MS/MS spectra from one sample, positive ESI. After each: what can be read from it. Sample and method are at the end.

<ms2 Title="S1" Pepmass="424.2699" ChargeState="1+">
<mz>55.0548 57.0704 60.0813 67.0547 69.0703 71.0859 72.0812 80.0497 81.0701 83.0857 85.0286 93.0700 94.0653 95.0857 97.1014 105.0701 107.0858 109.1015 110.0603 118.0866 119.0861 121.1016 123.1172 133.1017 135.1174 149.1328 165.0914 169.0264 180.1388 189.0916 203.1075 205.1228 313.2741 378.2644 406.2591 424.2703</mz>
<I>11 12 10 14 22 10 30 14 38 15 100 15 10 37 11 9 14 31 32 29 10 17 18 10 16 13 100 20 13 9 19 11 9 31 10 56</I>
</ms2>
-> acylcarnitine; CAR 16:4;O2; C23H37NO6; [M+H]+. tR 5.7 min.
Annotated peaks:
- 424.2703 = precursor
- 406.2591 = C23H36NO5+
- 378.2644 = C22H36NO4+
- 205.1228 = C13H17O2+
- 203.1075 = C13H15O2+
- 189.0916 = C12H13O2+
- 180.1388 = C11H18NO+
- 165.0914 = C10H13O2+
- 149.1328 = C11H17+
- 135.1174 = C10H15+
- 133.1017 = C10H13+
- 123.1172 = C9H15+
- 121.1016 = C9H13+
- 119.0861 = C9H11+
- 118.0866 = C5H12NO2+
- 110.0603 = C6H8NO+
- 109.1015 = C8H13+
- 107.0858 = C8H11+
- 105.0701 = C8H9+
- 97.1014 = C7H13+
- 95.0857 = C7H11+
- 94.0653 = C6H8N+
- 93.0700 = C7H9+
- 85.0286 = C4H5O2+
- 83.0857 = C6H11+
- 81.0701 = C6H9+
- 80.0497 = C5H6N+
- 72.0812 = C4H10N+
- 71.0859 = C5H11+
- 69.0703 = C5H9+
- 67.0547 = C5H7+
- 60.0813 = C3H10N+
- 57.0704 = C4H9+
- 55.0548 = C4H7+

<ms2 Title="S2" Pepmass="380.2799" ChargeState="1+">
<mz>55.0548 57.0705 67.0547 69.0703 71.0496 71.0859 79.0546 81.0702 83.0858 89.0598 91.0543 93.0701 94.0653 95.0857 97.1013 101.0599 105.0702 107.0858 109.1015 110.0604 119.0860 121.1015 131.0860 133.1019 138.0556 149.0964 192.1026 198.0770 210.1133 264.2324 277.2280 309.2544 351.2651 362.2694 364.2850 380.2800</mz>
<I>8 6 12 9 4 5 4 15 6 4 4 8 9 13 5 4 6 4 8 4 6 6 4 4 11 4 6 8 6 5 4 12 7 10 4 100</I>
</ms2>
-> Ion formula C22H38NO4+; adduct and structure open. (p = 0.97). tR 5.9 min.
Annotated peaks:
- 380.2800 = precursor
- 362.2694 = C22H36NO3+
- 264.2324 = C17H30NO+
- 210.1133 = C11H16NO3+
- 198.0770 = C9H12NO4+
- 192.1026 = C11H14NO2+
- 149.0964 = C10H13O+
- 138.0556 = C7H8NO2+
- 133.1019 = C10H13+
- 131.0860 = C10H11+
- 121.1015 = C9H13+
- 119.0860 = C9H11+
- 110.0604 = C6H8NO+
- 109.1015 = C8H13+
- 107.0858 = C8H11+
- 105.0702 = C8H9+
- 101.0599 = C5H9O2+
- 97.1013 = C7H13+
- 95.0857 = C7H11+
- 94.0653 = C6H8N+
- 93.0701 = C7H9+
- 91.0543 = C7H7+
- 83.0858 = C6H11+
- 81.0702 = C6H9+
- 79.0546 = C6H7+
- 71.0859 = C5H11+
- 71.0496 = C4H7O+
- 69.0703 = C5H9+
- 67.0547 = C5H7+
- 57.0705 = C4H9+
- 55.0548 = C4H7+

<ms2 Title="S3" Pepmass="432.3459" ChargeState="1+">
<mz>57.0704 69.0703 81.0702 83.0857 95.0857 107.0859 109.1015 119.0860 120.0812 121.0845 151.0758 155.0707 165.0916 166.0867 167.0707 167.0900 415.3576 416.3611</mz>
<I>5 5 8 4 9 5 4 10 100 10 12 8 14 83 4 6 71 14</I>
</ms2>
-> C27H45NO3, [M+H]+, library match (level 2). SMILES CCCCCCCCCCCCCCCCCC(=O)NC(Cc1ccccc1)C(=O)O Branching and double-bond position are not determined by this spectrum. tR 5.9 min.
Annotated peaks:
- 167.0707 = C9H11O3+
- 166.0867 = C9H12NO2+
- 165.0916 = C10H13O2+
- 155.0707 = C8H11O3+
- 151.0758 = C9H11O2+
- 120.0812 = C8H10N+
- 119.0860 = C9H11+
- 109.1015 = C8H13+
- 107.0859 = C8H11+
- 95.0857 = C7H11+
- 83.0857 = C6H11+
- 81.0702 = C6H9+
- 69.0703 = C5H9+
- 57.0704 = C4H9+

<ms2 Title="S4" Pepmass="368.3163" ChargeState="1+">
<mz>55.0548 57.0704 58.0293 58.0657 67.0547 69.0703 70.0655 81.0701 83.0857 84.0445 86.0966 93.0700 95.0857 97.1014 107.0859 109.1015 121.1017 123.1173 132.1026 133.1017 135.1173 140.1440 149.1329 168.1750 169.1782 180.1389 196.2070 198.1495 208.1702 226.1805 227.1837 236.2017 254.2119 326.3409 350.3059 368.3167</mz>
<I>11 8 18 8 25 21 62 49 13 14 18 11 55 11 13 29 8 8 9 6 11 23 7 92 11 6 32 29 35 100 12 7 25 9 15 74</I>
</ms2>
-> Tentative composition C22H42NO3+. (p = 0.89). tR 6.0 min.
Annotated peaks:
- 368.3167 = precursor
- 350.3059 = C22H40NO2+
- 254.2119 = C15H28NO2+
- 236.2017 = C15H26NO+
- 226.1805 = C13H24NO2+
- 208.1702 = C13H22NO+
- 198.1495 = C11H20NO2+
- 196.2070 = C13H26N+
- 180.1389 = C11H18NO+
- 168.1750 = C11H22N+
- 149.1329 = C11H17+
- 140.1440 = C9H18N+
- 135.1173 = C10H15+
- 133.1017 = C10H13+
- 132.1026 = C6H14NO2+
- 123.1173 = C9H15+
- 121.1017 = C9H13+
- 109.1015 = C8H13+
- 107.0859 = C8H11+
- 97.1014 = C7H13+
- 95.0857 = C7H11+
- 93.0700 = C7H9+
- 86.0966 = C5H12N+
- 84.0445 = C4H6NO+
- 83.0857 = C6H11+
- 81.0701 = C6H9+
- 70.0655 = C4H8N+
- 69.0703 = C5H9+
- 67.0547 = C5H7+
- 58.0657 = C3H8N+
- 58.0293 = C2H4NO+
- 57.0704 = C4H9+
- 55.0548 = C4H7+

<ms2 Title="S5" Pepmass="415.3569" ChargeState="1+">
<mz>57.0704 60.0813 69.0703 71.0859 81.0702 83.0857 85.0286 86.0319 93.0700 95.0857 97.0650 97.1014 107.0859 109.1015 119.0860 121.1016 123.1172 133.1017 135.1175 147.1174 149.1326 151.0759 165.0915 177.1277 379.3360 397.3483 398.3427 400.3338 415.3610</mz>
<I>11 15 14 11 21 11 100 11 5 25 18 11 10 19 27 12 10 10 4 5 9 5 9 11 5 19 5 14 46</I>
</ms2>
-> Tentative composition C28H47O2+. (p = 0.77). tR 6.0 min.
Annotated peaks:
- 415.3610 = precursor
- 400.3338 = C27H44O2+•
- 397.3483 = C28H45O+
- 379.3360 = C28H43+
- 177.1277 = C12H17O+
- 165.0915 = C10H13O2+
- 151.0759 = C9H11O2+
- 149.1326 = C11H17+
- 147.1174 = C11H15+
- 135.1175 = C10H15+
- 133.1017 = C10H13+
- 123.1172 = C9H15+
- 121.1016 = C9H13+
- 119.0860 = C9H11+
- 109.1015 = C8H13+
- 107.0859 = C8H11+
- 97.1014 = C7H13+
- 97.0650 = C6H9O+
- 95.0857 = C7H11+
- 93.0700 = C7H9+
- 85.0286 = C4H5O2+
- 83.0857 = C6H11+
- 81.0702 = C6H9+
- 71.0859 = C5H11+
- 69.0703 = C5H9+
- 57.0704 = C4H9+

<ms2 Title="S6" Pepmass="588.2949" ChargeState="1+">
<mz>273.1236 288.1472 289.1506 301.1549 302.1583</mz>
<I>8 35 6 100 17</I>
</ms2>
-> Not annotated. tR 6.0 min.

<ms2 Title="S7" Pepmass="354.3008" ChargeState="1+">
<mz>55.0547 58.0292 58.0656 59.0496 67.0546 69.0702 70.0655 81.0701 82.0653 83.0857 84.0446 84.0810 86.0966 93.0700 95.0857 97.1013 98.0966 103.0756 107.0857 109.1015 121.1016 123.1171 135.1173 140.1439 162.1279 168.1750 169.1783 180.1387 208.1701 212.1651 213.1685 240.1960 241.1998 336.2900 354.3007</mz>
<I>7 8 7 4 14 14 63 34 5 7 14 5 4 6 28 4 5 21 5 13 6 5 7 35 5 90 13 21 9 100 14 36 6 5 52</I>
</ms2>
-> Ion formula C21H40NO3+; adduct and structure open. (p = 0.97). tR 6.1 min.
Annotated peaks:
- 354.3007 = precursor
- 336.2900 = C21H38NO2+
- 240.1960 = C14H26NO2+
- 212.1651 = C12H22NO2+
- 208.1701 = C13H22NO+
- 180.1387 = C11H18NO+
- 168.1750 = C11H22N+
- 162.1279 = C11H16N+
- 140.1439 = C9H18N+
- 135.1173 = C10H15+
- 123.1171 = C9H15+
- 121.1016 = C9H13+
- 109.1015 = C8H13+
- 107.0857 = C8H11+
- 103.0756 = C5H11O2+
- 98.0966 = C6H12N+
- 97.1013 = C7H13+
- 95.0857 = C7H11+
- 93.0700 = C7H9+
- 86.0966 = C5H12N+
- 84.0810 = C5H10N+
- 84.0446 = C4H6NO+
- 83.0857 = C6H11+
- 82.0653 = C5H8N+
- 81.0701 = C6H9+
- 70.0655 = C4H8N+
- 69.0702 = C5H9+
- 67.0546 = C5H7+
- 59.0496 = C3H7O+
- 58.0656 = C3H8N+
- 58.0292 = C2H4NO+
- 55.0547 = C4H7+

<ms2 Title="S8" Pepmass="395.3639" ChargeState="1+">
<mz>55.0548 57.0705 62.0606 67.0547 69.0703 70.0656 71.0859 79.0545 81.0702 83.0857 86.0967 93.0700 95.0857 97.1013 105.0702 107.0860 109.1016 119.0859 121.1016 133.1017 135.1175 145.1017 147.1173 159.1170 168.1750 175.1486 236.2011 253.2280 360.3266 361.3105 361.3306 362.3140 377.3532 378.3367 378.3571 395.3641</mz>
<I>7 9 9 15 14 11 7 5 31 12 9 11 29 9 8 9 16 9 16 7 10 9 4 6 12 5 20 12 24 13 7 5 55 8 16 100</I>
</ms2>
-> Tentative composition C24H47N2O2+. (p = 0.78). tR 6.1 min.
Annotated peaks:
- 395.3641 = precursor
- 378.3367 = C24H44NO2+
- 377.3532 = C24H45N2O+
- 360.3266 = C24H42NO+
- 253.2280 = C15H29N2O+
- 236.2011 = C15H26NO+
- 175.1486 = C13H19+
- 168.1750 = C11H22N+
- 159.1170 = C12H15+
- 147.1173 = C11H15+
- 145.1017 = C11H13+
- 135.1175 = C10H15+
- 133.1017 = C10H13+
- 121.1016 = C9H13+
- 119.0859 = C9H11+
- 109.1016 = C8H13+
- 107.0860 = C8H11+
- 105.0702 = C8H9+
- 97.1013 = C7H13+
- 95.0857 = C7H11+
- 93.0700 = C7H9+
- 86.0967 = C5H12N+
- 83.0857 = C6H11+
- 81.0702 = C6H9+
- 79.0545 = C6H7+
- 71.0859 = C5H11+
- 70.0656 = C4H8N+
- 69.0703 = C5H9+
- 67.0547 = C5H7+
- 62.0606 = C2H8NO+
- 57.0705 = C4H9+
- 55.0548 = C4H7+

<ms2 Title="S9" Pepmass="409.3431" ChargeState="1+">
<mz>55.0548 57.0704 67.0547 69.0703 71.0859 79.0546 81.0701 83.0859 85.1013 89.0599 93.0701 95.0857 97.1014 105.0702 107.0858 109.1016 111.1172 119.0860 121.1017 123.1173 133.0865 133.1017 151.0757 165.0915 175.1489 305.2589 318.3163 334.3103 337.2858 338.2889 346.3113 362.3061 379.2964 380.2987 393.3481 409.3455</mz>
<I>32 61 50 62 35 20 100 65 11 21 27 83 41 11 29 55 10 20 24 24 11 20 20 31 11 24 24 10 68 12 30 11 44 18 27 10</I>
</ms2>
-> Ion formula C24H45N2O3+; adduct and structure open. (p = 0.95). tR 6.2 min.
Annotated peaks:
- 409.3455 = precursor
- 379.2964 = C22H39N2O3+
- 362.3061 = C23H40NO2+
- 346.3113 = C23H40NO+
- 337.2858 = C20H37N2O2+
- 334.3103 = C22H40NO+
- 318.3163 = C22H40N+
- 305.2589 = C19H33N2O+
- 175.1489 = C13H19+
- 165.0915 = C10H13O2+
- 151.0757 = C9H11O2+
- 133.1017 = C10H13+
- 123.1173 = C9H15+
- 121.1017 = C9H13+
- 119.0860 = C9H11+
- 111.1172 = C8H15+
- 109.1016 = C8H13+
- 107.0858 = C8H11+
- 105.0702 = C8H9+
- 97.1014 = C7H13+
- 95.0857 = C7H11+
- 93.0701 = C7H9+
- 85.1013 = C6H13+
- 83.0859 = C6H11+
- 81.0701 = C6H9+
- 79.0546 = C6H7+
- 71.0859 = C5H11+
- 69.0703 = C5H9+
- 67.0547 = C5H7+
- 57.0704 = C4H9+
- 55.0548 = C4H7+

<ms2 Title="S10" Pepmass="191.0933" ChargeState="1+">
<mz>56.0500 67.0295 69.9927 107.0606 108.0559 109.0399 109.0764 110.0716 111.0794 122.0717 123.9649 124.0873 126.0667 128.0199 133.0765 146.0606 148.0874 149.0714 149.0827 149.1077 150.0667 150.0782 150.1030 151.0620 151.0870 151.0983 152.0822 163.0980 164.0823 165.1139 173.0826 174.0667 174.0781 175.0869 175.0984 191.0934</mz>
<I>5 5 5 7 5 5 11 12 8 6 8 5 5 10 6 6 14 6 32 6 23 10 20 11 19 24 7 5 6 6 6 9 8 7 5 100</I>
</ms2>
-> Tentative composition C9H11N4O+. (p = 0.68). tR 6.2 min.
Annotated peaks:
- 191.0934 = precursor
- 174.0667 = C9H8N3O+
- 173.0826 = C9H9N4+
- 164.0823 = C8H10N3O+
- 163.0980 = C8H11N4+
- 152.0822 = C7H10N3O+
- 151.0870 = C8H11N2O+
- 151.0620 = C6H7N4O+
- 150.0782 = C8H10N2O+•
- 150.0667 = C7H8N3O+
- 149.0827 = C7H9N4+
- 149.0714 = C8H9N2O+
- 148.0874 = C8H10N3+
- 133.0765 = C8H9N2+
- 126.0667 = C5H8N3O+
- 124.0873 = C6H10N3+
- 122.0717 = C6H8N3+
- 110.0716 = C5H8N3+
- 109.0764 = C6H9N2+
- 109.0399 = C5H5N2O+
- 108.0559 = C5H6N3+
- 107.0606 = C6H7N2+
- 67.0295 = C3H3N2+
- 56.0500 = C3H6N+

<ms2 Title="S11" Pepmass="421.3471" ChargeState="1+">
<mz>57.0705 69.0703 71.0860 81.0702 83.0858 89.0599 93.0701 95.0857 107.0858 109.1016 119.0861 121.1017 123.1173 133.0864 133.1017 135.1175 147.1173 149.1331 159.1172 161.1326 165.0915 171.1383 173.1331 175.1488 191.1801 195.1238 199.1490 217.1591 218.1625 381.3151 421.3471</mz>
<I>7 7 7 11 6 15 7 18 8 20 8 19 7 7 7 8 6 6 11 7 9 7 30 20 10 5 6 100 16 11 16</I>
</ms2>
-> Ion formula C30H45O+; adduct and structure open. (p = 0.98). tR 6.3 min.
Annotated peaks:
- 421.3471 = precursor
- 381.3151 = C27H41O+
- 217.1591 = C15H21O+
- 199.1490 = C15H19+
- 191.1801 = C14H23+
- 175.1488 = C13H19+
- 173.1331 = C13H17+
- 161.1326 = C12H17+
- 159.1172 = C12H15+
- 149.1331 = C11H17+
- 147.1173 = C11H15+
- 135.1175 = C10H15+
- 133.1017 = C10H13+
- 123.1173 = C9H15+
- 121.1017 = C9H13+
- 119.0861 = C9H11+
- 109.1016 = C8H13+
- 107.0858 = C8H11+
- 95.0857 = C7H11+
- 93.0701 = C7H9+
- 83.0858 = C6H11+
- 81.0702 = C6H9+
- 71.0860 = C5H11+
- 69.0703 = C5H9+
- 57.0705 = C4H9+

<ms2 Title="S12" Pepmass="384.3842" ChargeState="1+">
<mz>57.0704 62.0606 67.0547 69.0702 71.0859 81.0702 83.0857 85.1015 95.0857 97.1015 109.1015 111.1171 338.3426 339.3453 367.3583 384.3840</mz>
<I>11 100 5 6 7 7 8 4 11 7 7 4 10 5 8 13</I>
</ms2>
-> [M+H]+ of NAE 22:0, C24H49NO2 (rule-based lipid annotation). tR 6.4 min.
Annotated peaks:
- 384.3840 = precursor
- 367.3583 = C24H47O2+
- 338.3426 = C22H44NO+
- 111.1171 = C8H15+
- 109.1015 = C8H13+
- 97.1015 = C7H13+
- 95.0857 = C7H11+
- 85.1015 = C6H13+
- 83.0857 = C6H11+
- 81.0702 = C6H9+
- 71.0859 = C5H11+
- 69.0702 = C5H9+
- 67.0547 = C5H7+
- 62.0606 = C2H8NO+
- 57.0704 = C4H9+

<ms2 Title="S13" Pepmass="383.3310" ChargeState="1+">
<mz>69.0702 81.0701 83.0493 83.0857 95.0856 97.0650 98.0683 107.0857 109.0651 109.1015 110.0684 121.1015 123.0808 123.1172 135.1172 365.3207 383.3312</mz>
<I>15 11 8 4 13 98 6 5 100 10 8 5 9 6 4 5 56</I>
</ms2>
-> Ion formula C27H43O+; adduct and structure open. (p = 1.00). tR 6.4 min.
Annotated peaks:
- 383.3312 = precursor
- 365.3207 = C27H41+
- 135.1172 = C10H15+
- 123.1172 = C9H15+
- 123.0808 = C8H11O+
- 121.1015 = C9H13+
- 109.1015 = C8H13+
- 109.0651 = C7H9O+
- 107.0857 = C8H11+
- 97.0650 = C6H9O+
- 95.0856 = C7H11+
- 83.0857 = C6H11+
- 83.0493 = C5H7O+
- 81.0701 = C6H9+
- 69.0702 = C5H9+
Ranked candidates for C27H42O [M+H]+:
- CC(C)=CCCC(C)C1CCC2C3CC=C4CC(=O)CCC4(C)C3CCC12C 0.30
- CCC(C)C=CC(C)C1CCC2C3CCC4=CC(=O)CCC4(C)C3CCC12C 0.06
- other 0.64

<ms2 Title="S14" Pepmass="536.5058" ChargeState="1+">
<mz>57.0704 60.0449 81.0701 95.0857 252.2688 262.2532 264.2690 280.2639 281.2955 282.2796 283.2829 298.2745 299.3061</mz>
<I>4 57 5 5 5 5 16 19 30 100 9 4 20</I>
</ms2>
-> Ion formula C34H66NO3+; adduct and structure open. (p = 0.99). tR 6.6 min.
Annotated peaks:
- 298.2745 = C18H36NO2+
- 282.2796 = C18H36NO+
- 280.2639 = C18H34NO+
- 264.2690 = C18H34N+
- 262.2532 = C18H32N+
- 252.2688 = C17H34N+
- 95.0857 = C7H11+
- 81.0701 = C6H9+
- 60.0449 = C2H6NO+
- 57.0704 = C4H9+

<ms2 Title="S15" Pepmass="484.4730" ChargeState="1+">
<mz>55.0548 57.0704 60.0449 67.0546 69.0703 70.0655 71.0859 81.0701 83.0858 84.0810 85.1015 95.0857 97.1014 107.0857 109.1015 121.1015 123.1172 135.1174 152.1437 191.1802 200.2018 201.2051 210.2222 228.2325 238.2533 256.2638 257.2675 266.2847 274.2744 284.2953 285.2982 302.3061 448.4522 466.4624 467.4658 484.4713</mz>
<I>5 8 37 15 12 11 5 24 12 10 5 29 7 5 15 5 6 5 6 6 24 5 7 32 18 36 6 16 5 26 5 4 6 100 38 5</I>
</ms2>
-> Ion C30H62NO3+, likely [M+H]+ of C30H61NO3; structure open. (p = 0.96). tR 6.6 min.
Annotated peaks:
- 484.4713 = precursor
- 466.4624 = C30H60NO2+
- 448.4522 = C30H58NO+
- 302.3061 = C18H40NO2+
- 284.2953 = C18H38NO+
- 274.2744 = C16H36NO2+
- 266.2847 = C18H36N+
- 256.2638 = C16H34NO+
- 238.2533 = C16H32N+
- 228.2325 = C14H30NO+
- 210.2222 = C14H28N+
- 200.2018 = C12H26NO+
- 191.1802 = C14H23+
- 152.1437 = C10H18N+
- 135.1174 = C10H15+
- 123.1172 = C9H15+
- 121.1015 = C9H13+
- 109.1015 = C8H13+
- 107.0857 = C8H11+
- 97.1014 = C7H13+
- 95.0857 = C7H11+
- 85.1015 = C6H13+
- 84.0810 = C5H10N+
- 83.0858 = C6H11+
- 81.0701 = C6H9+
- 71.0859 = C5H11+
- 70.0655 = C4H8N+
- 69.0703 = C5H9+
- 67.0546 = C5H7+
- 60.0449 = C2H6NO+
- 57.0704 = C4H9+
- 55.0548 = C4H7+

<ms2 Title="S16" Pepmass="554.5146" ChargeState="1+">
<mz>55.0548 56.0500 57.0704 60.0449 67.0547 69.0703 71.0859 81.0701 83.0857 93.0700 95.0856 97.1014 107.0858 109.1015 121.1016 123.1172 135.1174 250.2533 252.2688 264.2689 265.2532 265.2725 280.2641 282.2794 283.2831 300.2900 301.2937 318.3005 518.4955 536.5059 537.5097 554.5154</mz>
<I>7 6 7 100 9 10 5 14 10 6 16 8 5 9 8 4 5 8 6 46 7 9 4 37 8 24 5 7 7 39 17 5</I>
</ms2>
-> Ion formula C34H68NO4+; adduct and structure open. (p = 1.00). tR 6.6 min.
Annotated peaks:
- 554.5154 = precursor
- 536.5059 = C34H66NO3+
- 518.4955 = C34H64NO2+
- 318.3005 = C18H40NO3+
- 300.2900 = C18H38NO2+
- 282.2794 = C18H36NO+
- 280.2641 = C18H34NO+
- 265.2532 = C18H33O+
- 264.2689 = C18H34N+
- 252.2688 = C17H34N+
- 250.2533 = C17H32N+
- 135.1174 = C10H15+
- 123.1172 = C9H15+
- 121.1016 = C9H13+
- 109.1015 = C8H13+
- 107.0858 = C8H11+
- 97.1014 = C7H13+
- 95.0856 = C7H11+
- 93.0700 = C7H9+
- 83.0857 = C6H11+
- 81.0701 = C6H9+
- 71.0859 = C5H11+
- 69.0703 = C5H9+
- 67.0547 = C5H7+
- 60.0449 = C2H6NO+
- 57.0704 = C4H9+
- 56.0500 = C3H6N+
- 55.0548 = C4H7+

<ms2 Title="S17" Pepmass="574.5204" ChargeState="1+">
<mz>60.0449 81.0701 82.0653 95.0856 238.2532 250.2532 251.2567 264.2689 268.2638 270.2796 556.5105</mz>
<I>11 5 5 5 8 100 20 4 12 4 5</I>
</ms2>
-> Ion formula C37H68NO3+; adduct and structure open. (p = 1.00). tR 6.8 min.
Annotated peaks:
- 556.5105 = C37H66NO2+
- 270.2796 = C17H36NO+
- 268.2638 = C17H34NO+
- 264.2689 = C18H34N+
- 250.2532 = C17H32N+
- 238.2532 = C16H32N+
- 95.0856 = C7H11+
- 82.0653 = C5H8N+
- 81.0701 = C6H9+
- 60.0449 = C2H6NO+

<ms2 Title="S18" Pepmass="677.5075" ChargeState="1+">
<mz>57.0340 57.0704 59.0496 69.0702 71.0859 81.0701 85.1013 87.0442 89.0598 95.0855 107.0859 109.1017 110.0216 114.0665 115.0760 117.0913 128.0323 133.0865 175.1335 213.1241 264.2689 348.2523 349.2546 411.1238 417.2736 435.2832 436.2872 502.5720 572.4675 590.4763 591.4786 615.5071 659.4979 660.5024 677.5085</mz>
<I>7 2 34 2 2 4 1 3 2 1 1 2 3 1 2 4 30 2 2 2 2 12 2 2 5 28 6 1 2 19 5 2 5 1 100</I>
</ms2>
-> Ion C37H70N2NaO7+, likely [M+Na]+ of C37H70N2O7; structure open. (p = 0.95). tR 6.8 min.
Annotated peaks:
- 677.5085 = precursor
- 659.4979 = C37H68N2NaO6+
- 615.5071 = C36H68N2NaO4+
- 590.4763 = C34H65NNaO5+
- 435.2832 = C22H40N2NaO5+
- 417.2736 = C22H38N2NaO4+
- 348.2523 = C19H35NNaO3+
- 264.2689 = C18H34N+
- 213.1241 = C10H17N2O3+
- 175.1335 = C9H19O3+
- 128.0323 = C3H7NNaO3+
- 117.0913 = C6H13O2+
- 115.0760 = C6H11O2+
- 110.0216 = C3H5NNaO2+
- 109.1017 = C8H13+
- 107.0859 = C8H11+
- 95.0855 = C7H11+
- 87.0442 = C4H7O2+
- 85.1013 = C6H13+
- 81.0701 = C6H9+
- 71.0859 = C5H11+
- 69.0702 = C5H9+
- 59.0496 = C3H7O+
- 57.0704 = C4H9+
- 57.0340 = C3H5O+
Ranked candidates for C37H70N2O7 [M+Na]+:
- CC(C)CCCCCCCCCCCC(=O)OC(CCCCCCCCCCCC(C)C)CC(=O)NCC(=O)NC(CO)C(=O)O 0.44
- NAGlySer 15:0/17:0, CCCCCCCCCCCCCCC(=O)OC(CCCCCCCC)CCCCCCCC(=O)NCC(=O)NC(CO)C(=O)O 0.16
- CCCC(C)CCCCCCCCCC(CC(=O)NCC(=O)NC(CO)C(=O)O)OC(=O)CCCCCCCCCCCC(C)C 0.05
- other 0.35

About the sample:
Source: Mus musculus
Acquired on: Q-Exactive
Preparation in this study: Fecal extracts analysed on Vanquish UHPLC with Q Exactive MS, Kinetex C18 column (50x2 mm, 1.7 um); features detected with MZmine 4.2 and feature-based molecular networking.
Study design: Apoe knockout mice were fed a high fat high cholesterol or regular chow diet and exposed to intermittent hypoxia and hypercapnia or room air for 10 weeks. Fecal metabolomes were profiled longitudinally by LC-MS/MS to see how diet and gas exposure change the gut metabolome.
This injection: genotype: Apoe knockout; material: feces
Study: ApoEKO IHC mousegut
Accession: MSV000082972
